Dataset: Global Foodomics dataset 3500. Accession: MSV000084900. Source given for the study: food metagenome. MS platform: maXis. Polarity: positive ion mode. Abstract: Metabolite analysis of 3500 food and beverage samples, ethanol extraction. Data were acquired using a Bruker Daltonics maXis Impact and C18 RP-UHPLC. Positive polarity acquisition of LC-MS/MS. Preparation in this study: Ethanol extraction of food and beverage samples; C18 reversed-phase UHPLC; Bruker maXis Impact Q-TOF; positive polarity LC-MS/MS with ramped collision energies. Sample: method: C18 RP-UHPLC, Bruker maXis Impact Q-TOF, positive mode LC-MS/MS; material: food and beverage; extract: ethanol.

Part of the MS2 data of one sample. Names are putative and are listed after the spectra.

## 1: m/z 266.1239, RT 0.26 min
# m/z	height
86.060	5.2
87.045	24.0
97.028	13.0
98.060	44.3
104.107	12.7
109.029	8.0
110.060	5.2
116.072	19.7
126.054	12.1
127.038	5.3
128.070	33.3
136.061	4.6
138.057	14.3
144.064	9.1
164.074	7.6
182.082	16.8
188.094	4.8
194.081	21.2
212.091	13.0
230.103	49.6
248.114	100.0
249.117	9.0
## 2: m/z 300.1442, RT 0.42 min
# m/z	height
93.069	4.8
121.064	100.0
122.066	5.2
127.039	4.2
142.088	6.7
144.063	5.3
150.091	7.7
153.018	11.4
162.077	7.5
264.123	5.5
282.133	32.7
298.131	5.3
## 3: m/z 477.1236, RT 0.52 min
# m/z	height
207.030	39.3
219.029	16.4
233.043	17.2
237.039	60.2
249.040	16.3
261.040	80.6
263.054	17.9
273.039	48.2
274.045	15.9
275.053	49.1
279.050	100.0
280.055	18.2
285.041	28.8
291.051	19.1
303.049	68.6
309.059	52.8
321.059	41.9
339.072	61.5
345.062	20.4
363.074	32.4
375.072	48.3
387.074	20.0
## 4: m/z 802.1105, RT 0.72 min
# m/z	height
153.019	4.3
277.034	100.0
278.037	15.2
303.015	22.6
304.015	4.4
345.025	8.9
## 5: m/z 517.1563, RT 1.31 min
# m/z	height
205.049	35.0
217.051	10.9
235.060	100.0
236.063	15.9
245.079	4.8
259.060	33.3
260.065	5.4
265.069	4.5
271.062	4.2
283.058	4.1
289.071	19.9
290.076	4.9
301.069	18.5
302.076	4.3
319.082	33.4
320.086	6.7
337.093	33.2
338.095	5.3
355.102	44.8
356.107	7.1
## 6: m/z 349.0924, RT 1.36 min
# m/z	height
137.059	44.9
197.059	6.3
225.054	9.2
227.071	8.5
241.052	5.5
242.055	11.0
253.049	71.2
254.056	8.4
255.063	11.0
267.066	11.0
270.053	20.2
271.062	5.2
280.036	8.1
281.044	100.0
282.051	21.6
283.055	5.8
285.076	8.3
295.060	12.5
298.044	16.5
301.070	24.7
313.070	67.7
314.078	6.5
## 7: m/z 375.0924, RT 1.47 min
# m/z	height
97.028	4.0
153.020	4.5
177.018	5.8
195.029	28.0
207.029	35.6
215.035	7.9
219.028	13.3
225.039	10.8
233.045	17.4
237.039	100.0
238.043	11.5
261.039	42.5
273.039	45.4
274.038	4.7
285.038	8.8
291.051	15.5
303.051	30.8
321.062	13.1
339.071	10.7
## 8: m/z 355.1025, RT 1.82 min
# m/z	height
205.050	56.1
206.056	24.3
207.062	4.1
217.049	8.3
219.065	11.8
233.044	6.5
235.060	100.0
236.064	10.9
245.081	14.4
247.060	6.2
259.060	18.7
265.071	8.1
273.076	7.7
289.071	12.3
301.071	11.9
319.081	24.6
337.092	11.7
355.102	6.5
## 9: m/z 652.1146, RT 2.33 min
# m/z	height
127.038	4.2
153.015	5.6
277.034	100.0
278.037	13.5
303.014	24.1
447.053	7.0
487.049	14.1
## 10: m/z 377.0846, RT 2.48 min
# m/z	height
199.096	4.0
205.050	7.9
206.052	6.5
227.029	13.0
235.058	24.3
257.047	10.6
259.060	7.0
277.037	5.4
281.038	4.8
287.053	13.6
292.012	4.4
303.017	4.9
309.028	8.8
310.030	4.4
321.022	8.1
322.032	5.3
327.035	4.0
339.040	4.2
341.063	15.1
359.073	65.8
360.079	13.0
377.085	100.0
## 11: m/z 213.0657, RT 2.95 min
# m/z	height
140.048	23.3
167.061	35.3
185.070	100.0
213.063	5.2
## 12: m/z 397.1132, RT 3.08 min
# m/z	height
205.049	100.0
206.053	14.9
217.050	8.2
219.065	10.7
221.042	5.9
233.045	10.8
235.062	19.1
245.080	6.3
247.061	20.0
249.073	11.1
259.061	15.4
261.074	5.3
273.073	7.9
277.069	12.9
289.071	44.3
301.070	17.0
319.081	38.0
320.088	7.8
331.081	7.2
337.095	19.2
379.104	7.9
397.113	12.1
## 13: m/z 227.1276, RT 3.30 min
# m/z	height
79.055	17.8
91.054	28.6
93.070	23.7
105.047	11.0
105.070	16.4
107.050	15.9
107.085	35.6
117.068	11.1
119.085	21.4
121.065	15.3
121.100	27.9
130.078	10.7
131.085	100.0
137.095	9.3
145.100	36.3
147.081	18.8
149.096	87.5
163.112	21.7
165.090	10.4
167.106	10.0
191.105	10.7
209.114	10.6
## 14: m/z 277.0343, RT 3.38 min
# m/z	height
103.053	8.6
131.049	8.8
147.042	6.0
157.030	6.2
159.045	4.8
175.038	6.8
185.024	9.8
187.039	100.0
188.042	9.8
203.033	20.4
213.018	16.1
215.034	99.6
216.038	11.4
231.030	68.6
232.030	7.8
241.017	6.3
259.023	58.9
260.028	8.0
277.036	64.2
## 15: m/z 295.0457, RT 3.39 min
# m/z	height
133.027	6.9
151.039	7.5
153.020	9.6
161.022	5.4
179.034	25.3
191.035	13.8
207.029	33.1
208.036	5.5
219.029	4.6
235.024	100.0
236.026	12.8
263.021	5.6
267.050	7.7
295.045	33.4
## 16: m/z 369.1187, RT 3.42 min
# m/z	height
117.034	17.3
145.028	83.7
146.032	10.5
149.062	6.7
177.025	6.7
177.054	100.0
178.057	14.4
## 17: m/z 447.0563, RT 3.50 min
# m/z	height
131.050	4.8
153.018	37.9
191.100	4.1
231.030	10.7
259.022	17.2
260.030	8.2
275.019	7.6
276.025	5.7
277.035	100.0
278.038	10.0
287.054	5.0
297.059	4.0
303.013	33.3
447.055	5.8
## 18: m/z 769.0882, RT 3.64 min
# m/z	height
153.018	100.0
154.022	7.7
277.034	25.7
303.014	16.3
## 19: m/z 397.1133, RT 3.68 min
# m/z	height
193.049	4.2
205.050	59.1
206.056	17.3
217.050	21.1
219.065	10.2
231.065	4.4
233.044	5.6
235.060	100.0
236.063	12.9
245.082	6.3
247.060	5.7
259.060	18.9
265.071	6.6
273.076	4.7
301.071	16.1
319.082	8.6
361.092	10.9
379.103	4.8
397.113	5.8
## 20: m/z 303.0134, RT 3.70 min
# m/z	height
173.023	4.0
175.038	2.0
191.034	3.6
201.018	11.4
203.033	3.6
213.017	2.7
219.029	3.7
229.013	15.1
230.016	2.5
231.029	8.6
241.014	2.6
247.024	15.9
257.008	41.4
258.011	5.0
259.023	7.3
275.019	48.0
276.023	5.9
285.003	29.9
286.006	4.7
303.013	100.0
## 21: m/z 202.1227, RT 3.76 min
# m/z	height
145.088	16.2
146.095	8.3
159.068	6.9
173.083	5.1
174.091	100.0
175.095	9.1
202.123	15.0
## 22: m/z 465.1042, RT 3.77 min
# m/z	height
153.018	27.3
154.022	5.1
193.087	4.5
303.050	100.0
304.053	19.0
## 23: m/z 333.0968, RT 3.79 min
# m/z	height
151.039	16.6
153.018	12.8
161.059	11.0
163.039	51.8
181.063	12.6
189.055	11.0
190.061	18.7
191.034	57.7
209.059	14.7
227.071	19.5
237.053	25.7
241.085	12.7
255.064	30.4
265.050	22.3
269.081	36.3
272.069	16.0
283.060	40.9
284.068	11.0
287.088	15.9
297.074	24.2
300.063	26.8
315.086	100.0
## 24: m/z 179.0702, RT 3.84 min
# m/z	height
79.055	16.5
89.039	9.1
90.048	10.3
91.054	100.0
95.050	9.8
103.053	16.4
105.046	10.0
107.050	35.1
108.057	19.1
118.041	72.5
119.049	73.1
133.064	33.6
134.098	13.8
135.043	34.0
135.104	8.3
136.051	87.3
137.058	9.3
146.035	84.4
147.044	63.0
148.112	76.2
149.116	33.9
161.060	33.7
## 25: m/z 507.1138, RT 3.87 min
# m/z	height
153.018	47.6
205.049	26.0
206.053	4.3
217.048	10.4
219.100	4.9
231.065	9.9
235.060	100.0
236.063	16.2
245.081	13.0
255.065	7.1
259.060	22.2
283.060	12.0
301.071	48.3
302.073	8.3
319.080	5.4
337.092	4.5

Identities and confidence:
1 (266.1239): Likely formula C10H19NO7 ([M+H]+, ion C10H20NO7+). Class: Carboxylic acids and derivatives.
Peak assignments: 86.060: C4H8NO+; 87.045: C4H7O2+; 97.028: C5H5O2+; 98.060: C5H8NO+; 104.107: C5H14NO+; 109.029: C6H5O2+; 110.060: C6H8NO+; 127.038: C6H7O3+; 128.070: C6H10NO2+; 182.082: C9H12NO3+ (CH8O4 lost); 194.081: C10H12NO3+ (H8O4 lost); 212.091: C10H14NO4+ (3 H2O lost); 230.103: C10H16NO5+ (2 H2O lost); 248.114: C10H18NO6+ (H2O lost)
Candidates for C10H19NO7 [M+H]+, with the chance of each: 1-[(3-carboxypropyl)amino]-1-deoxy-fructofuranose, O=C(O)CCCNCC1(O)OC(CO)C(O)C1O, p=30%; O=C(O)CCCNCC1(O)OCC(O)C(O)C1O, p=9%; O=C(O)CCCNC1C(O)OC(CO)C(O)C1O, p=6%; O=C(O)CCCNCC(=O)C(O)C(O)C(O)CO, p=4%; O=C(O)CCCNCC1OC(O)(CO)C(O)C1O, p=3%; not listed, p=48%
2 (300.1442): Likely formula C14H21NO6 ([M+H]+, ion C14H22NO6+).
Peak assignments: 93.069: C7H9+; 121.064: C8H9O+; 127.039: C6H7O3+; 150.091: C9H12NO+; 153.018: C7H5O4+; 162.077: C6H12NO4+; 264.123: C14H18NO4+ (2 H2O lost); 282.133: C14H20NO5+ (H2O lost)
Candidates for C14H21NO6 [M+H]+, with the chance of each: Oc1ccc(CCNCC2(O)OCC(O)C(O)C2O)cc1 (in silico), p=6%; OCC1OC(O)(CNCCc2ccc(O)cc2)C(O)C1O (in silico), p=5%; not listed, p=89%
3 (477.1236): Likely formula C19H24O14 ([M+H]+, ion C19H25O14+).
Peak assignments: 219.029: C11H7O5+; 233.043: C12H9O5+; 237.039: C11H9O6+; 249.040: C12H9O6+; 261.040: C13H9O6+; 279.050: C13H11O7+; 309.059: C14H13O8+; 339.072: C15H15O9+; 345.062: C17H13O8+; 375.072: C18H15O9+
4 (802.1105): The ion is C34H28NO22+. Class: Tannins.
Peak assignments: 277.034: C13H9O7+; 304.015: C6H10NO13+; 345.025: C16H9O9+
5 (517.1563): Likely formula C22H28O14 ([M+H]+, ion C22H29O14+).
Peak assignments: 205.049: C11H9O4+; 235.060: C12H11O5+; 259.060: C14H11O5+; 289.071: C15H13O6+; 319.082: C16H15O7+; 355.102: C16H19O9+
6 (349.0924): Likely formula C17H16O8 ([M+H]+, ion C17H17O8+).
Peak assignments: 137.059: C8H9O2+; 197.059: C13H9O2+; 225.054: C14H9O3+; 227.071: C14H11O3+; 253.049: C15H9O4+ (C2H8O4 lost); 267.066: C16H11O4+ (CH6O4 lost); 270.053: C15H10O5+•; 281.044: C16H9O5+ (CH8O3 lost); 282.051: C16H10O5+•; 285.076: C16H13O5+ (CH2O2 + H2O lost); 295.060: C17H11O5+ (3 H2O lost); 301.070: C16H13O6+ (CH4O2 lost); 313.070: C17H13O6+ (2 H2O lost)
7 (375.0924): Likely formula C15H18O11 ([M+H]+, ion C15H19O11+).
Peak assignments: 97.028: C5H5O2+; 177.018: C9H5O4+; 195.029: C9H7O5+; 207.029: C10H7O5+; 215.035: C12H7O4+; 225.039: C10H9O6+; 233.045: C12H9O5+; 237.039: C11H9O6+; 261.039: C13H9O6+; 273.039: C14H9O6+; 303.051: C15H11O7+ (H8O4 lost); 339.071: C15H15O9+ (2 H2O lost)
8 (355.1025): The ion is C16H19O9+.
Peak assignments: 205.050: C11H9O4+; 217.049: C12H9O4+; 219.065: C12H11O4+; 233.044: C12H9O5+; 235.060: C12H11O5+; 245.081: C14H13O4+; 247.060: C13H11O5+; 259.060: C14H11O5+ (C2H8O4 lost); 265.071: C13H13O6+ (C3H6O3 lost); 273.076: C15H13O5+ (CH6O4 lost); 289.071: C15H13O6+ (CH6O3 lost); 301.071: C16H13O6+ (3 H2O lost); 319.081: C16H15O7+ (2 H2O lost); 337.092: C16H17O8+ (H2O lost); 355.102: precursor
9 (652.1146): C27H22O18, seen as [M+NH4]+. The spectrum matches Corilagin, O=C(OC1OC2COC(=O)c3cc(O)c(O)c(O)c3-c3c(cc(O)c(O)c3O)C(=O)OC(C2O)C1O)c1cc(O)c(O)c(O)c1 (MSI level 2). No standard was run, so an isomer is possible. Class: Phenylpropanoids and polyketides > Tannins.
Peak assignments: 127.038: C6H7O3+; 277.034: C13H9O7+
10 (377.0846): Likely formula C16H18O9 ([M+Na]+, ion C16H18NaO9+).
Peak assignments: 199.096: C10H15O4+; 205.050: C11H9O4+; 235.058: C10H12NaO5+; 259.060: C14H11O5+; 287.053: C13H12NaO6+ (C3H6O3 lost); 321.022: C12H10NaO9+ (C4H8 lost); 359.073: C16H16NaO8+ (H2O lost); 377.085: precursor
Candidates for C16H18O9 [M+Na]+, with the chance of each: Biflorin, Cc1cc(=O)c2c(O)c(C3OC(CO)C(O)C(O)C3O)c(O)cc2o1, p=22%; Chrysolandol, COc1cc(O)cc2c1C(=O)C1(O)C(O)C(O)C(C)(O)CC1(O)C2=O, p=10%; Auxarthrol B, COc1cc(O)c2c(c1)C(=O)C1(O)CC(C)(O)C(O)C(O)C1(O)C2=O, p=4%; COc1cc(O)c2c(c1)C(O)C13OC1(C2=O)C(O)C(O)C(C)(O)C3O (in silico), p=3%; not listed, p=61%
11 (213.0657): Likely formula C12H8N2O2 ([M+H]+, ion C12H9N2O2+).
Peak assignments: 167.061: C11H7N2+ (CH2O2 lost); 185.070: C11H9N2O+ (CO lost); 213.063: precursor
Candidates for C12H8N2O2 [M+H]+, with the chance of each: 9H-pyrido[3,4-b]indole-3-carboxylic acid, O=C(O)c1cc2c(cn1)[nH]c1ccccc12, p=24%; 1,6-Phenazinediol, O=c1cccc2[nH]c3c(O)cccc3nc1-2, p=5%; not listed, p=71%
12 (397.1132): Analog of Isobiflorin (Cc1cc(=O)c2c(O)cc(O)c(C3OC(CO)C(O)C(O)C3O)c2o1); mass difference +42.0106, +C2H2O. (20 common, 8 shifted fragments) That gives C18H20O10 ([M+H]+). The link is tentative.
Peak assignments: 205.049: C11H9O4+; 217.050: C12H9O4+; 219.065: C12H11O4+; 233.045: C12H9O5+; 245.080: C14H13O4+; 247.061: C13H11O5+; 259.061: C14H11O5+; 277.069: C14H13O6+; 289.071: C15H13O6+; 301.070: C16H13O6+ (C2H8O4 lost); 319.081: C16H15O7+ (C2H6O3 lost); 331.081: C17H15O7+ (CH6O3 lost); 397.113: precursor
13 (227.1276): Neutral formula C12H18O4 ([M+H]+); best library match 12-hydroxyjasmonic acid, SMILES OCCC=CCC1C(=O)CCC1CC(=O)O. Class: Lipids and lipid-like molecules / Fatty Acyls.
Peak assignments: 79.055: C6H7+; 91.054: C7H7+; 93.070: C7H9+; 105.070: C8H9+; 107.050: C7H7O+; 107.085: C8H11+; 119.085: C9H11+; 121.065: C8H9O+; 130.078: C10H10+•; 131.085: C10H11+ (C2H8O4 lost); 137.095: C9H13O+ (C3H6O3 lost); 145.100: C11H13+ (CH6O4 lost); 147.081: C10H11O+ (C2H8O3 lost); 149.096: C10H13O+ (C2H6O3 lost); 163.112: C11H15O+ (CH2O2 + H2O lost); 165.090: C10H13O2+ (C2H6O2 lost); 167.106: C10H15O2+ from *C1CCC(=O)C1CC=CCCO
14 (277.0343): Likely formula C13H8O7 ([M+H]+, ion C13H9O7+).
Peak assignments: 131.049: C9H7O+; 159.045: C10H7O2+; 175.038: C10H7O3+; 187.039: C11H7O3+ (C2H2O4 lost); 203.033: C11H7O4+ (C2H2O3 lost); 215.034: C12H7O4+ (CH2O3 lost); 259.023: C13H7O6+ (H2O lost); 277.036: precursor
Candidates for C13H8O7 [M+H]+, with the chance of each: urolithin M5, O=c1oc2c(O)c(O)ccc2c2c(O)c(O)c(O)cc12, p=8%; O=C(O)c1cc(O)c2c3c(c(O)cc(O)c13)COC2=O (in silico), p=4%; not listed, p=88%
15 (295.0457): Likely formula C13H10O8 ([M+H]+, ion C13H11O8+).
Peak assignments: 133.027: C8H5O2+; 151.039: C8H7O3+; 179.034: C9H7O4+; 191.035: C10H7O4+; 207.029: C10H7O5+ (C3H4O3 lost); 219.029: C11H7O5+ (C2H4O3 lost); 235.024: C11H7O6+ (C2H4O2 lost); 267.050: C12H11O7+ (CO lost); 295.045: precursor
16 (369.1187): Neutral formula C17H20O9 ([M+H]+); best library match 4-Feruloylquinic acid, SMILES COc1cc(C=CC(=O)OC2C(O)CC(O)(C(=O)O)CC2O)ccc1O. Ambiguous: 3-O-Feruloylquinic acid (COc1cc(C=CC(=O)OC2CC(O)(C(=O)O)CC(O)C2O)ccc1O) fits too. Compound class: Organooxygen compounds.
Peak assignments: 117.034: C8H5O+; 145.028: C9H5O2+; 177.054: C10H9O3+
17 (447.0563): The ion is C20H15O12+. Class: Tannins.
Peak assignments: 131.050: C9H7O+; 153.018: C7H5O4+; 275.019: C13H7O7+; 277.035: C13H9O7+; 287.054: C15H11O6+; 447.055: precursor
18 (769.0882): The ion is C34H25O21+. Class: Tannins.
Peak assignments: 153.018: C7H5O4+; 277.034: C13H9O7+
19 (397.1133): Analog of Isobiflorin (Cc1cc(=O)c2c(O)cc(O)c(C3OC(CO)C(O)C(O)C3O)c2o1); mass difference +42.0106, +C2H2O. (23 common, 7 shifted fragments) So [M+H]+ of C18H20O10. Treat the relationship as a lead only.
Peak assignments: 193.049: C10H9O4+; 205.050: C11H9O4+; 217.050: C12H9O4+; 219.065: C12H11O4+; 231.065: C13H11O4+; 233.044: C12H9O5+; 235.060: C12H11O5+; 245.082: C14H13O4+; 247.060: C13H11O5+; 259.060: C14H11O5+; 265.071: C13H13O6+; 273.076: C15H13O5+; 301.071: C16H13O6+ (C2H8O4 lost); 319.082: C16H15O7+ (C2H6O3 lost); 361.092: C18H17O8+ (2 H2O lost); 379.103: C18H19O9+ (H2O lost); 397.113: precursor
20 (303.0134): C14H6O8, seen as [M+H]+. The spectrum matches Ellagic acid, O=c1oc2c(O)c(O)cc3c(=O)oc4c(O)c(O)cc1c4c23 (MSI level 2). (Phenylpropanoids and polyketides > Tannins) Co-elutes with 18, which gives this ion as a fragment: possibly formed in the source.
Peak assignments: 203.033: C11H7O4+ (C3O4 lost); 219.029: C11H7O5+ (C3O3 lost); 231.029: C12H7O5+ (C2O3 lost); 247.024: C12H7O6+ (C2O2 lost); 259.023: C13H7O6+ (CO2 lost); 275.019: C13H7O7+ (CO lost); 303.013: precursor
21 (202.1227): Likely formula C13H15NO ([M+H]+, ion C13H16NO+). Class: Quinolines and derivatives.
Peak assignments: 145.088: C10H11N+•; 146.095: C10H12N+ (C3H4O lost); 174.091: C11H12NO+ (C2H4 lost); 202.123: precursor
Candidates for C13H15NO [M+H]+, with the chance of each: 6-ethoxy-2,4-dimethylquinoline, CCOc1ccc2nc(C)cc(C)c2c1, p=53%; not listed, p=47%
22 (465.1042): The ion is C21H21O12+. Class: Flavonoids.
Peak assignments: 153.018: C7H5O4+; 193.087: C11H13O3+; 303.050: C15H11O7+
Candidates, with the chance of each: Delphinidin 3-galactoside, OCC1OC(Oc2cc3c(O)cc(O)cc3[o+]c2-c2cc(O)c(O)c(O)c2)C(O)C(O)C1O as [M]+, p=30%; Delphinidin 3-galactoside, [O-]c1c(O)cc(-c2[o+]c3cc(O)cc(O)c3cc2OC2OC(CO)C(O)C(O)C2O)cc1O as [M+H]+, p=15%; Isoquercitroside, O=c1c(OC2OC(C(O)CO)C(O)C2O)c(-c2ccc(O)c(O)c2)oc2cc(O)cc(O)c12 as [M+H]+, p=8%; Hyperoside, O=c1c(OC2OC(CO)C(O)C(O)C2O)c(-c2ccc(O)c(O)c2)oc2cc(O)cc(O)c12 as [M+H]+, p=7%; not listed, p=40%
23 (333.0968): Likely formula C17H16O7 ([M+H]+, ion C17H17O7+).
Peak assignments: 151.039: C8H7O3+; 153.018: C7H5O4+; 161.059: C10H9O2+; 163.039: C9H7O3+; 189.055: C11H9O3+; 191.034: C10H7O4+; 209.059: C14H9O2+; 241.085: C15H13O3+ (C2H4O4 lost); 265.050: C16H9O4+ (CH8O3 lost); 269.081: C16H13O4+ (CH2O2 + H2O lost); 272.069: C15H12O5+•; 283.060: C16H11O5+ (CH6O2 lost); 284.068: C16H12O5+•; 300.063: C16H12O6+•; 315.086: C17H15O6+ (H2O lost)
24 (179.0702): Likely formula C10H10O3 ([M+H]+, ion C10H11O3+).
Peak assignments: 79.055: C6H7+; 89.039: C7H5+ (C3H6O3 lost); 91.054: C7H7+ (C3H4O3 lost); 95.050: C6H7O+ (C4H4O2 lost); 107.050: C7H7O+ (C3H4O2 lost); 108.057: C7H8O+•; 118.041: C8H6O+•; 119.049: C8H7O+ (C2H4O2 lost); 133.064: C9H9O+ (CH2O2 lost); 135.043: C8H7O2+ (C2H4O lost); 136.051: C8H8O2+•; 146.035: C9H6O2+•; 147.044: C9H7O2+ (CH4O lost); 161.060: C10H9O2+ (H2O lost)
Candidates for C10H10O3 [M+H]+, with the chance of each: Coniferyl aldehyde, COc1cc(C=CC=O)ccc1O, p=14%; 3-(3-hydroxy-4-methoxyphenyl)prop-2-enal, COc1ccc(C=CC=O)cc1O, p=14%; 3-(2-hydroxy-3-methoxyphenyl)prop-2-enal, COc1cccc(C=CC=O)c1O, p=5%; 3-(3-hydroxy-2-methoxyphenyl)prop-2-enal, COc1c(O)cccc1C=CC=O, p=4%; not listed, p=63%
25 (507.1138): Likely formula C23H22O13 ([M+H]+, ion C23H23O13+). Class: Organooxygen compounds.
Peak assignments: 153.018: C7H5O4+; 205.049: C11H9O4+; 231.065: C13H11O4+; 235.060: C12H11O5+; 245.081: C14H13O4+; 255.065: C15H11O4+; 259.060: C14H11O5+; 283.060: C16H11O5+; 301.071: C16H13O6+; 319.080: C16H15O7+; 337.092: C16H17O8+
Candidates for C23H22O13 [M+H]+, with the chance of each: Cc1cc(=O)c2c(O)cc(O)c(C3OC(COC(=O)c4cc(O)c(O)c(O)c4)C(O)C(O)C3O)c2o1, p=15%; Cc1cc(=O)c2c(O)c(C3OC(COC(=O)c4cc(O)c(O)c(O)c4)C(O)C(O)C3O)c(O)cc2o1 (in silico), p=4%; not listed, p=81%
